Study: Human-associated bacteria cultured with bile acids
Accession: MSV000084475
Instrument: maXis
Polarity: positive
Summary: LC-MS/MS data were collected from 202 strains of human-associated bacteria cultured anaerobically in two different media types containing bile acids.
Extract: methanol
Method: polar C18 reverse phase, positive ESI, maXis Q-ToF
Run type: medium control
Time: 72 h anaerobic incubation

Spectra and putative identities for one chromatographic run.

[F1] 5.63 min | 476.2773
# 50-100%
335.2568 [C21H35O3+]
# 5-20%
95.0545, 304.2669, 429.2352, 93.0680, 101.0496, 164.9246, 91.0529, 214.9443, 131.0866, 134.1031, 412.9983, 238.0087, 336.2485, 249.0819, 260.1678, 259.1800, 122.0832
ID: Level 3: LPE 18:3 | C23H42NO7P | [M+H]+.

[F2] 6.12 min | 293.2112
# 50-100%
151.1119 [C10H15O+]
# 5-20%
95.0491 [C6H7O+], 152.1135, 184.0738, 81.0341 [C5H5O+], 106.0710, 95.0836, 81.0696 [C6H9+], 93.0680, 119.0860 [C9H11+], 224.1316, 159.1195, 256.0050, 140.0716, 86.9767, 162.9027
# 0-5%
121.0688, 186.9984
ID: The ion is C18H29O3+.

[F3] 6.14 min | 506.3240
# 50-100%
184.0734 [C5H15NO4P+], 337.2733 [C21H37O3+]
# 20-50%
338.2798 [C17H41NO3P+], 104.1069 [C5H14NO+], 431.2445 [C21H38NO6P+•], 467.2705, 449.2549
# 5-20%
125.0001 [C2H6O4P+], 490.3330, 346.3261, 86.0953, 395.9532, 337.2441, 313.2802, 79.0534 [C6H7+], 269.8427, 411.1998, 149.0948
ID: Level 3: LPC 17:2 | C25H48NO7P | [M+H]+.

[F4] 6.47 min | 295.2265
# 50-100%
93.0705 [C7H9+], 105.0696 [C8H9+], 79.0543 [C6H7+], 151.1119 [C10H15O+], 107.0840, 163.1104
# 20-50%
81.0691 [C6H9+], 95.0492 [C6H7O+], 83.0514, 91.0565, 81.0354, 95.0861 [C7H11+], 97.0653 [C6H9O+], 117.0687, 153.1291, 99.0811 [C6H11O+], 119.0865, 149.1313 [C11H17+]
ID: The ion is C18H31O3+.

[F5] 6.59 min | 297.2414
# 50-100%
183.1385 [C11H19O2+]
# 20-50%
95.0852 [C7H11+], 81.0707 [C6H9+], 83.0857 [C6H11+], 169.1587 [C11H21O+], 83.0487 [C5H7O+], 243.2096 [C18H27+ loss of 3 H2O]
# 5-20%
141.1280 [C9H17O+], 177.1756, 79.0561, 93.0715, 169.1234, 109.1038, 81.0329 [C5H5O+], 135.1174 [C10H15+], 179.0442, 97.0638 [C6H9O+], 139.1101
ID: The ion is C18H33O3+.

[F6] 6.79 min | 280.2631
# 50-100%
81.0696 [C6H9+], 95.0857 [C7H11+]
# 20-50%
91.0539 [C7H7+], 105.0686, 109.1010 [C8H13+], 119.0839, 100.0800, 191.0861
# 5-20%
79.0581, 107.0847 [C8H11+], 83.0847 [C6H11+], 97.1005 [C7H13+], 137.1310, 263.2328, 213.9455, 151.1427, 192.0914, 151.1097
ID: The ion is C18H34NO+.

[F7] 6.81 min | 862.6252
# 50-100%
264.2689 [C18H34N+], 520.5079 [C34H66NO2+]
# 20-50%
265.2713, 521.5083
# 5-20%
282.2781 [C18H36NO+], 502.5022, 252.2694 [C17H34N+], 844.6017, 503.4995
# 0-5%
504.5171, 522.5181, 490.5056, 283.2778, 845.6130, 256.2614, 266.2758, 259.1740, 253.2738
ID: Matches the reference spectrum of Hex2Cer 18:1;O2/16:0: C46H87NO13, ion [M+H]+. Double-bond positions are not determined. Compound class: dihexosylceramide.
